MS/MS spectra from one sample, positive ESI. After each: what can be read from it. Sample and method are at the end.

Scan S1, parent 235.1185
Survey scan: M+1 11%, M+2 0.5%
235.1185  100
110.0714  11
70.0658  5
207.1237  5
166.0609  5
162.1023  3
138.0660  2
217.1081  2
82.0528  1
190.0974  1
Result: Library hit: Cyclo(his-pro); C11H14N4O2; [M+H]+; O=C1NC(Cc2cnc[nH]2)C(=O)N2CCCC12. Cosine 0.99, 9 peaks. Eluted at 3.2 min. CE 30.
Annotated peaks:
70.0658 C4H8N+ pyrrolinium (proline/pyrrolidine immonium)
110.0714 C5H8N3+ histidine immonium
138.0660 C6H8N3O+ loss of C5H7NO
162.1023 C9H12N3+ loss of C2H3NO2
166.0609 C7H8N3O2+ loss of C4H7N
190.0974 C10H12N3O+ loss of CH3NO
207.1237 C10H15N4O+ loss of CO
217.1081 C11H13N4O+ loss of H2O
235.1185 C11H15N4O2+ (precursor)

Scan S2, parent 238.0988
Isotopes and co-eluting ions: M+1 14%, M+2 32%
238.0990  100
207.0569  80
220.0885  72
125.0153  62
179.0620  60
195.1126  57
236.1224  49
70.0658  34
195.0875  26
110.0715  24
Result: C13H16ClNO, seen as [M+H]+; assigned to Ketamine, CNC1(c2ccccc2Cl)CCCCC1=O. Estimated probability 0.93. Eluted at 3.2 min. CE 30.
Annotated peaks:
70.0658 C4H8N+
125.0153 C7H6Cl+ chlorobenzyl
179.0620 C11H12Cl+ loss of C2H5NO
207.0569 C12H12ClO+ loss of CH5N
220.0885 C13H15ClN+ loss of H2O
238.0990 C13H17ClNO+ (precursor)
Possible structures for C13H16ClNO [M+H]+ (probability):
93% Ketamine, CNC1(c2ccccc2Cl)CCCCC1=O
7% other

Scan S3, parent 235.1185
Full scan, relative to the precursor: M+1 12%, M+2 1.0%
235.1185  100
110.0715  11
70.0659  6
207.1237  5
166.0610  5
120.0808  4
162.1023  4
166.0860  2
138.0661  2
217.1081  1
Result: Level 2: Cyclo(his-pro) | C11H14N4O2 | [M+H]+ | C1CC2C(=O)NC(Cc3cnc[nH]3)C(=O)N2C1. (Carboxylic acids and derivatives). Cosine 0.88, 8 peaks. Eluted at 3.4 min. CE 30.
Annotated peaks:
70.0659 C4H8N+ pyrrolinium (proline/pyrrolidine immonium)
110.0715 C5H8N3+ histidine immonium
138.0661 C6H8N3O+ loss of C5H7NO
162.1023 C9H12N3+ loss of C2H3NO2
166.0610 C7H8N3O2+ loss of C4H7N
207.1237 C10H15N4O+ loss of CO
217.1081 C11H13N4O+ loss of H2O
235.1185 C11H15N4O2+ (precursor)

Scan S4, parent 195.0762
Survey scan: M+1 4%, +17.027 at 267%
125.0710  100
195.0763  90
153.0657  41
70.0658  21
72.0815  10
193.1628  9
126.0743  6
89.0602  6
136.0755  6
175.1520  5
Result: Ion formula C9H11N2O3+; adduct and structure open. Estimated probability 1.00. Eluted at 3.2 min. CE 30.
Annotated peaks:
70.0658 C4H8N+
125.0710 C6H9N2O+ loss of C3H2O2
136.0755 C8H10NO+ loss of CHNO2
153.0657 C7H9N2O2+ loss of C2H2O
195.0763 C9H11N2O3+ (precursor)
Possible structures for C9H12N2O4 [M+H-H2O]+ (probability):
42% O=C(O)CC1NC(=O)C2CCCN2C1=O
58% other

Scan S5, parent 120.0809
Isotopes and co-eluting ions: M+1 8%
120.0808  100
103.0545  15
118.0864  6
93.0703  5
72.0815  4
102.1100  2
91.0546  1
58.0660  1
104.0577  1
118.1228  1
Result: Ion formula C8H10N+; adduct and structure open. May be an in-source fragment. Estimated probability 0.96. Eluted at 3.2 min. CE 30.
Annotated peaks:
91.0546 C7H7+ loss of CH3N
93.0703 C7H9+ loss of HCN
103.0545 C8H7+ loss of NH3
120.0808 C8H10N+ (precursor)

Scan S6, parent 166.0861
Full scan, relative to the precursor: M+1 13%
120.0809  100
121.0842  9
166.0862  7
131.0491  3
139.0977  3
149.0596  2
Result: Neutral formula C9H11NO2 ([M+H]+); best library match Phenylalanine, SMILES NC(Cc1ccccc1)C(=O)O. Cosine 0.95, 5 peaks. Eluted at 3.3 min. CE 30.
Annotated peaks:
120.0809 C8H10N+ loss of CH2O2
131.0491 C9H7O+ loss of H2O + NH3
149.0596 C9H9O2+ loss of NH3
166.0862 C9H12NO2+ (precursor)

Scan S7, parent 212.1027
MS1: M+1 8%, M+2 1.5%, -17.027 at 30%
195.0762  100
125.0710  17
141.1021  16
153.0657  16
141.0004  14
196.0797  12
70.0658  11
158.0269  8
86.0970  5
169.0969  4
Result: No confident match or formula. Eluted at 3.3 min. CE 30.

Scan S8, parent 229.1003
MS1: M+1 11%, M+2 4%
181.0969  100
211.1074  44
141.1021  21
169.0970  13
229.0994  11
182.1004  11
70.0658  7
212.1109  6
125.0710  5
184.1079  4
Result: C10H17N2O2S+; most likely C10H16N2O2S as [M+H]+. No structure assigned. Likely class: Carboxylic acids and derivatives. Estimated probability 0.99. Eluted at 3.3 min. CE 30.
Annotated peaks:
70.0658 C4H8N+
125.0710 C6H9N2O+
141.1021 C7H13N2O+ loss of C3H4OS
169.0970 C8H13N2O2+ loss of C2H4S
181.0969 C9H13N2O2+ loss of CH4S
229.0994 C10H17N2O2S+ (precursor)
Possible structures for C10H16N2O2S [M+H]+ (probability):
31% cyclo(methionylpropyl), CSCCC1NC(=O)C2CCCN2C1=O
69% other

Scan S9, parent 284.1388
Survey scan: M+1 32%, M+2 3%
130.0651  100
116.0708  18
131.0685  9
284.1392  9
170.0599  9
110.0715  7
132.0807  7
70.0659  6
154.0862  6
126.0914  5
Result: [M+H]+ of C16H17N3O2. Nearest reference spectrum cyclo(L-Trp-L-Pro), N12CCCC1C(=O)NC(Cc1c[nH]c3ccccc13)C2=O; the fit is partial, so an isomer is as likely. Compound class: Carboxylic acids and derivatives. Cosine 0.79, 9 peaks. Eluted at 3.3 min. CE 30.
Annotated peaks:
130.0651 C9H8N+
132.0807 C9H10N+
170.0599 C11H8NO+
284.1392 C16H18N3O2+ (precursor)

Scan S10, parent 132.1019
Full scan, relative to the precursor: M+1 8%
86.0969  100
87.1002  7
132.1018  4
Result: C6H14NO2+; most likely C6H13NO2 as [M+H]+. No structure assigned. Likely class: Carboxylic acids and derivatives. Estimated probability 0.99. Eluted at 3.2 min. CE 30.
Annotated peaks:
86.0969 C5H12N+ loss of CH2O2
132.1018 C6H14NO2+ (precursor)
Possible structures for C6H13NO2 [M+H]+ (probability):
38% Leucine, CC(C)CC(N)C(=O)O
9% Isoleucine, CCC(C)C(N)C(=O)O
53% other

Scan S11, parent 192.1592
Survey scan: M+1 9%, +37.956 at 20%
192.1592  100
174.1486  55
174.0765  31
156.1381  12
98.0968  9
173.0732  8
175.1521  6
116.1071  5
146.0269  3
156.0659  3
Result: C9H22NO3+; most likely C9H21NO3 as [M+H]+. No structure assigned. Likely class: Organonitrogen compounds. Estimated probability 1.00. Eluted at 3.1 min. CE 30.
Annotated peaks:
98.0968 C6H12N+ loss of C3H10O3
116.1071 C6H14NO+ loss of C3H8O2
156.1381 C9H18NO+ loss of 2 H2O
174.1486 C9H20NO2+ loss of H2O
192.1592 C9H22NO3+ (precursor)
Possible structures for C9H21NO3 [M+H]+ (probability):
43% Triisopropanolamine, CC(O)CN(CC(C)O)CC(C)O
57% other

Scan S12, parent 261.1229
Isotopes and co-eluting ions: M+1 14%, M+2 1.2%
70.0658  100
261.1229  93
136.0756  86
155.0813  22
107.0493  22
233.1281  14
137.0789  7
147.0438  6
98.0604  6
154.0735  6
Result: [M+H]+ of cyclo(tyrosyl-prolyl) (C14H16N2O3); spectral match. O=C1C(Cc2ccc(O)cc2)N=C(O)C2CCCN12. Compound class: Organic acids and derivatives / Carboxylic acids and derivatives. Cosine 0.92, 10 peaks. Eluted at 3.1 min. CE 30.
Annotated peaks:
70.0658 C4H8N+ pyrrolinium (proline/pyrrolidine immonium)
98.0604 C5H8NO+
107.0493 C7H7O+ hydroxybenzyl
136.0756 C8H10NO+ tyrosine immonium
147.0438 C9H7O2+
155.0813 C7H11N2O2+ from *C1N=C(O)C2CCCN2C1=O
233.1281 C13H17N2O2+ loss of CO
261.1229 C14H17N2O3+ (precursor)

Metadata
Species: Mus musculus gut microbiota
MS platform: Thermo Q Exactive Orbitrap
This injection: method: HILIC positive mode; treatment: 13C-inulin; dose: 4 g/L; time: 24 h; material: culture medium of fecal microbiota; chromatography: HILIC; SeQuant ZIC-HILIC (150 x 2.1mm, 5um)
Dataset: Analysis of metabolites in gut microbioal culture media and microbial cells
